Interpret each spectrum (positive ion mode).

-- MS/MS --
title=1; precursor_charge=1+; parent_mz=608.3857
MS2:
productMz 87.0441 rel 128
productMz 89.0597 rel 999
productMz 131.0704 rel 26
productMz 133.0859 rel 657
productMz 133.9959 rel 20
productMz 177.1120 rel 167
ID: C26H54O14, seen as [M+NH4]+; assigned to HO-PEG13-OH, OCCOCCOCCOCCOCCOCCOCCOCCOCCOCCOCCOCCOCCO. Class: Organooxygen compounds. It comes off at 3.0 min.
Structure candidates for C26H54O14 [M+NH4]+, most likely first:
- HO-PEG13-OH, OCCOCCOCCOCCOCCOCCOCCOCCOCCOCCOCCOCCOCCO: 0.97
- none of these: 0.03

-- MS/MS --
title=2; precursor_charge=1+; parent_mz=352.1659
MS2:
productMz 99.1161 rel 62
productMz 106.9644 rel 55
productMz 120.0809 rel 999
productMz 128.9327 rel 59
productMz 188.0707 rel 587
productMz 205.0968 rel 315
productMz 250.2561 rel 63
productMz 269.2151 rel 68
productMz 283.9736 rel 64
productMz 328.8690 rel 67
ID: Peaks explained: 205.0968 C11H13N2O2+, 188.0707 C11H10NO2+, 120.0809 C8H10N+, 99.1161 C7H15+. H-phe-trp-oh, NC(Cc1ccccc1)C(=O)NC(Cc1c[nH]c2ccccc12)C(=O)O or a close isomer (C20H21N3O3, [M+H]+). Class: Carboxylic acids and derivatives. It comes off at 3.1 min.
Structure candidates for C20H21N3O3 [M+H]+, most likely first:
- H-phe-trp-oh, NC(Cc1ccccc1)C(=O)NC(Cc1c[nH]c2ccccc12)C(=O)O: 0.97
- none of these: 0.03

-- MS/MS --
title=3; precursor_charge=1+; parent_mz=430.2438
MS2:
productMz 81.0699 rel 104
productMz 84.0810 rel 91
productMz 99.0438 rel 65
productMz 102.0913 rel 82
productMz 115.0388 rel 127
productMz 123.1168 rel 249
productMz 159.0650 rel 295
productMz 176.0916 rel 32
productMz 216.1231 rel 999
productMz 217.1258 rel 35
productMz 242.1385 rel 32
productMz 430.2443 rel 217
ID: Main product ions: 216.1231 C10H18NO4+, 159.0650 C7H11O4+. Composition C21H36NO8+; not identified further. Class: Carboxylic acids and derivatives. It comes off at 3.1 min.

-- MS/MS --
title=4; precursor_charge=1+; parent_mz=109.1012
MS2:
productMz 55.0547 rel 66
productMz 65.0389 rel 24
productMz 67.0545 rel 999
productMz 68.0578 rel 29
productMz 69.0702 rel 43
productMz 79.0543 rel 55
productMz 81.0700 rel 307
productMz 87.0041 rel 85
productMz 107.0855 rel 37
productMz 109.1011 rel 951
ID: Assigned ions: 81.0700 C6H9+, 67.0545 C5H7+. Composition C8H13+; not identified further. It comes off at 3.2 min.

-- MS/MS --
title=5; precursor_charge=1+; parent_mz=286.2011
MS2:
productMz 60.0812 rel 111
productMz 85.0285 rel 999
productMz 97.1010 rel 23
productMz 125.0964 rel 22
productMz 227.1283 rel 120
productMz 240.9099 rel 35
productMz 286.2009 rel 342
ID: Composition C15H28NO4+; not identified further. Class: Fatty Acyls. It comes off at 3.4 min.

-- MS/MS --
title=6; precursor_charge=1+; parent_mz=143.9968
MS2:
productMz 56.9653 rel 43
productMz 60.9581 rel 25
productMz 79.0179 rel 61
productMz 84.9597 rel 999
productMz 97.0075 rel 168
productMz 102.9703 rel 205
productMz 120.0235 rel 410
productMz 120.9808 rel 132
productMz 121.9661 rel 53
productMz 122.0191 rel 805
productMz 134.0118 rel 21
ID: No confident match or formula. It comes off at 3.4 min.

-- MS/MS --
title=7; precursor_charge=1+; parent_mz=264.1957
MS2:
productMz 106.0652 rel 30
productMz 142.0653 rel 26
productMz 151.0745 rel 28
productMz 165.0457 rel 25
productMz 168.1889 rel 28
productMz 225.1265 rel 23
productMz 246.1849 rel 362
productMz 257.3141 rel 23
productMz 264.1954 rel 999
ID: Composition C16H26NO2+; not identified further. It comes off at 3.5 min.
Structure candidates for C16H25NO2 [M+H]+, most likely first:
- Fawcettimine, CC1CC2CC(=O)C3CCCN4CCCC23C4(O)C1: 0.16
- Lycodoline, CC1CC2CC(=O)C3CCCN4CCCC2(O)C34C1: 0.13
- Nc1ccc(CCCCCCCCCC(=O)O)cc1 (in silico): 0.03
- none of these: 0.68

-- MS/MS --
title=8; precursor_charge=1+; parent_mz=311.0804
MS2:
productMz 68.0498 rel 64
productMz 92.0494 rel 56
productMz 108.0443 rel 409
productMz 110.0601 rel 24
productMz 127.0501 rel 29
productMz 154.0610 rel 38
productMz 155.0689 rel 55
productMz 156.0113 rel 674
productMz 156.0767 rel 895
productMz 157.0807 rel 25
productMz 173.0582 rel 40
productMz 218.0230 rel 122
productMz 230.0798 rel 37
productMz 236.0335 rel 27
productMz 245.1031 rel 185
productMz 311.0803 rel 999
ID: Main product ions: 245.1031 C12H13N4O2+, 218.0230 C6H8N3O4S+, 156.0767 C6H10N3O2+, 156.0113 C6H6NO2S+, 108.0443 C6H6NO+, 92.0494 C6H6N+. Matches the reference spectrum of Sulfadimethoxine. Formula C12H14N4O4S, ion [M+H]+, structure c1cc(S(=O)(=O)Nc2cc(OC)nc(OC)n2)ccc1N. Alternative with the same formula: Sulfadoxine (COc1ncnc(NS(=O)(=O)c2ccc(N)cc2)c1OC). Belongs to Benzenoids / Benzene and substituted derivatives. It comes off at 3.6 min.

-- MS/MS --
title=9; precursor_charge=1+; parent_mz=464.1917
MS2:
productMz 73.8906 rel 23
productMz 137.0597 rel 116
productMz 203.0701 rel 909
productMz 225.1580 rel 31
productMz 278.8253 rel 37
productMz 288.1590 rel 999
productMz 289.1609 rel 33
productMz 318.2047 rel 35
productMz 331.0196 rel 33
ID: C23H30NO9+; most likely C23H29NO9 as [M+H]+. No structure assigned. Class: Organooxygen compounds. It comes off at 3.7 min.
Structure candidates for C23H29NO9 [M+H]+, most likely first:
- COc1cc(C=CC=CC(=O)N2CCCCC2)ccc1OC1OC(C(=O)O)C(O)C(O)C1O (in silico): 0.21
- COc1ccc(C=CC=CC(=O)N2CCCCC2)cc1OC1OC(C(=O)O)C(O)C(O)C1O (in silico): 0.03
- none of these: 0.76

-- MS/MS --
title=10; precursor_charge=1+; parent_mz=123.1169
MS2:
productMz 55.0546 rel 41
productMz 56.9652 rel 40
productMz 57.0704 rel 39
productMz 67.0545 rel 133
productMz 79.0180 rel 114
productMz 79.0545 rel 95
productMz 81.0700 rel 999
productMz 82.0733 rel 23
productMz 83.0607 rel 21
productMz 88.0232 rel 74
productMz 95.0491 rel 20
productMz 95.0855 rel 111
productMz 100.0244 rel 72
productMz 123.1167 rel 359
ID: Fragments: 95.0855 C7H11+, 81.0700 C6H9+, 67.0545 C5H7+. Composition C9H15+; not identified further. It comes off at 3.7 min.

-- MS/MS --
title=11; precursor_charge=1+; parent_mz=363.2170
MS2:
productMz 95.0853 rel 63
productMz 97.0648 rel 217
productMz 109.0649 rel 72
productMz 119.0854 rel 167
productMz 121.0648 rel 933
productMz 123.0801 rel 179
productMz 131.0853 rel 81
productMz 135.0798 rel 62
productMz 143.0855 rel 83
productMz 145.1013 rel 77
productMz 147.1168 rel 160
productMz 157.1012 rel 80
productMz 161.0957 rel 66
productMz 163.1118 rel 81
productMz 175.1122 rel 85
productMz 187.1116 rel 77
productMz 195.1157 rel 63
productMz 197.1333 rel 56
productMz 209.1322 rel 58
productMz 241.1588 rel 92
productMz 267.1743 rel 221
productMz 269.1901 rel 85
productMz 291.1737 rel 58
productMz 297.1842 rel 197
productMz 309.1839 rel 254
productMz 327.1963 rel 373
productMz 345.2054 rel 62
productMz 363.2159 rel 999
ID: Main product ions: 327.1963 C21H27O3+, 309.1839 C21H25O2+, 297.1842 C20H25O2+, 267.1743 C19H23O+, 121.0648 C8H9O+, 97.0648 C6H9O+. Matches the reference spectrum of Hydrocortisone. Formula C21H30O5, ion [M+H]+, structure OC1CC2(C)C(CCC2(O)C(=O)CO)C2CCC3=CC(=O)CCC3(C)C12. Class: Lipids and lipid-like molecules / Steroids and steroid derivatives. It comes off at 3.8 min.

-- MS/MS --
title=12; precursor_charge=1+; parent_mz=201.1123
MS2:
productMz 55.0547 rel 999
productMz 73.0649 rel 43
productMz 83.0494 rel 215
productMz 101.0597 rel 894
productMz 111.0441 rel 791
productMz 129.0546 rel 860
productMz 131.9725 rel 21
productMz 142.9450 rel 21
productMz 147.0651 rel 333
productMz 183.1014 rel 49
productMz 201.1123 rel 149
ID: Composition C10H17O4+; not identified further. It comes off at 3.9 min.

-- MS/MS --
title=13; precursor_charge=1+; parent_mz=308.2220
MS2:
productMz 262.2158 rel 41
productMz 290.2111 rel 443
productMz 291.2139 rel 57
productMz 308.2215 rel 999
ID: C18H30NO3+; most likely C18H29NO3 as [M+H]+. No structure assigned. It comes off at 3.9 min.
Structure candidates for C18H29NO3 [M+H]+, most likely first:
- 1-hydroxy-12-(5-hydroxy-6-methylpyridin-2-yl)dodecan-6-one, Cc1nc(CCCCCCC(=O)CCCCCO)ccc1O: 0.06
- 12-(4-hydroxyanilino)dodecanoic acid, O=C(O)CCCCCCCCCCCNc1ccc(O)cc1: 0.04
- O=C(O)CC1(CN2CC3(CCCCC3)CC2=O)CCCCC1: 0.03
- none of these: 0.87

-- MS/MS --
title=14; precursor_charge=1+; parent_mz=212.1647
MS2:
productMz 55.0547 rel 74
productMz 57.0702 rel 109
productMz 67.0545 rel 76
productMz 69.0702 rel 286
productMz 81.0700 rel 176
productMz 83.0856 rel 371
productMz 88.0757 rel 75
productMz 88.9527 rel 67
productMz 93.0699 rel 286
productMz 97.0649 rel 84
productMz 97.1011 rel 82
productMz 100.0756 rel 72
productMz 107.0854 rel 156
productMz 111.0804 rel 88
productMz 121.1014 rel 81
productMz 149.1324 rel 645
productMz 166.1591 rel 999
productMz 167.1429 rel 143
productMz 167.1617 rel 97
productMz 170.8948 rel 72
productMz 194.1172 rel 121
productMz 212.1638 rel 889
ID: Composition C12H22NO2+; not identified further. It comes off at 3.9 min.

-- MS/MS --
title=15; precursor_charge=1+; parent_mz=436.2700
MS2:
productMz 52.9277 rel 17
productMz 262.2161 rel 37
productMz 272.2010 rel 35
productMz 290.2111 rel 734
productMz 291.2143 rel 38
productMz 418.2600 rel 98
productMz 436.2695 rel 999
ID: Fragment formulas: 418.2600 C24H36NO5+, 290.2111 C18H28NO2+. C24H38NO6+; most likely C24H37NO6 as [M+H]+. No structure assigned. It comes off at 4.0 min.

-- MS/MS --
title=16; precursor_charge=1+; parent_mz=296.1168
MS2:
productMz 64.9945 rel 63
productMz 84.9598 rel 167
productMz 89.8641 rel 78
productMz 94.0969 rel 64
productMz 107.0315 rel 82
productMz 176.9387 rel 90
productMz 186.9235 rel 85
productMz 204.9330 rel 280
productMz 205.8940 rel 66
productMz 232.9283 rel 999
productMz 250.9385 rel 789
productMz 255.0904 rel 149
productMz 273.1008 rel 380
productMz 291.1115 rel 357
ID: No confident match or formula. It comes off at 4.1 min.

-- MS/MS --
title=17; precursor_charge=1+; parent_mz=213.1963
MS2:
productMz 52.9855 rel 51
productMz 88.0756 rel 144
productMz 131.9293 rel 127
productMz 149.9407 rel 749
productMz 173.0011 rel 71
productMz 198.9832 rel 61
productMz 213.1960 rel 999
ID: No annotation. It comes off at 4.2 min.

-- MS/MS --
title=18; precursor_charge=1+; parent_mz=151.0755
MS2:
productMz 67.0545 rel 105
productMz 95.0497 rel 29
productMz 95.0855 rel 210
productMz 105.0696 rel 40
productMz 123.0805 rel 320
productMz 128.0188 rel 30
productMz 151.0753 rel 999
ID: Composition C9H11O2+; not identified further. It comes off at 4.3 min.

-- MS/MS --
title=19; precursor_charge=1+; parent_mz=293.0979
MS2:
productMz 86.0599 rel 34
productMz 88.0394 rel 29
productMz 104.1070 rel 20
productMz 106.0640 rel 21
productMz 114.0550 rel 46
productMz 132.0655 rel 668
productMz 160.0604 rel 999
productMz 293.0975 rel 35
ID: EDTA, C10H16N2O8, [M+H]+, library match (level 2). SMILES O=C(O)CN(CCN(CC(=O)O)CC(=O)O)CC(=O)O. It comes off at 4.3 min.

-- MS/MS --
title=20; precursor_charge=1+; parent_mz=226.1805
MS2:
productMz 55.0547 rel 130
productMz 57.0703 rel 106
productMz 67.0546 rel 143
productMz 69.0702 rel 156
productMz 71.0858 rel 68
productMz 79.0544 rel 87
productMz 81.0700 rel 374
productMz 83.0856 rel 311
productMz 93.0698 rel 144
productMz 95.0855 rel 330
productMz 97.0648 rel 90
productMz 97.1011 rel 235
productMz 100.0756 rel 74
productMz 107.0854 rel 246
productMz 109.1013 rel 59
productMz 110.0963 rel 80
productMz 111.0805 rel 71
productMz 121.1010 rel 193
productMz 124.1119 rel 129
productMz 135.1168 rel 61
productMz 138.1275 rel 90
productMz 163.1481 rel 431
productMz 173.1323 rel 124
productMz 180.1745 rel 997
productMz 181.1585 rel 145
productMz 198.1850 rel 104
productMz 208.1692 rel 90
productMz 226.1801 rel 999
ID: Fragments: 180.1745 C12H22N+, 163.1481 C12H19+, 95.0855 C7H11+, 81.0700 C6H9+. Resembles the [M+H-H2O]+ spectrum of FA 13:1;O2 (m/z 227.1642); the precursor differs by +HN -O. Ion formula C13H24NO2+. Suggests O replaced by NH (such as acid to amide). The formula is firmer than the structure. It comes off at 4.3 min.

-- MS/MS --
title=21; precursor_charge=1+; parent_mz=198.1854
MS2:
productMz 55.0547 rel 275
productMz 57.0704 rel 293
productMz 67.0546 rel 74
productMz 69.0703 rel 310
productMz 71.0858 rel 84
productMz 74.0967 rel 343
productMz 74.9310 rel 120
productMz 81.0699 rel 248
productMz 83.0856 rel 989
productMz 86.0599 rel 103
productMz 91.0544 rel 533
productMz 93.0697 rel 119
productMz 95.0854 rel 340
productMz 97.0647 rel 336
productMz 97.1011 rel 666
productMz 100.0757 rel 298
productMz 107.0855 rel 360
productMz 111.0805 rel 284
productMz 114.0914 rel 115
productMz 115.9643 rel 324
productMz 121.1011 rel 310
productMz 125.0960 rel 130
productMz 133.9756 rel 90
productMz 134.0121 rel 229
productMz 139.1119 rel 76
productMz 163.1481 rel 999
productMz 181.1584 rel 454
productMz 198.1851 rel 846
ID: Peaks explained: 163.1481 C12H19+, 97.1011 C7H13+, 83.0856 C6H11+. Composition C12H24NO+; not identified further. Class: Fatty Acyls. It comes off at 4.3 min.
Structure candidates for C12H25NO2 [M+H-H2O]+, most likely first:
- 3-hydroxydodecanamide, CCCCCCCCCC(O)CC(N)=O: 0.07
- CCCCCCC(O)CCCCC(N)=O (in silico): 0.03
- none of these: 0.90

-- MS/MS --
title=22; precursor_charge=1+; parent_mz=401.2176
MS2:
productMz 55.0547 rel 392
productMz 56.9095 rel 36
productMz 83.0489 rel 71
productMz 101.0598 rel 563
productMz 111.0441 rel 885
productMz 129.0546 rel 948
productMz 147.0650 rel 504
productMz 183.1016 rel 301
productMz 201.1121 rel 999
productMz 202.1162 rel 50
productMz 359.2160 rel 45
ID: Main product ions: 201.1121 C10H17O4+, 129.0546 C6H9O3+. Composition C20H33O8+; not identified further. It comes off at 4.3 min.

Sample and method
Organism: Homo sapiens
MS platform: Q Exactive
Method: C18 positive mode Q Exactive
Time: Visit1
Sampling clock time: 5:20
Material: blood plasma
Clinical group: sleep deprivation
Extract: methanol-water (4:1)
Data set: ONR Primary - Human-Plasma
MassIVE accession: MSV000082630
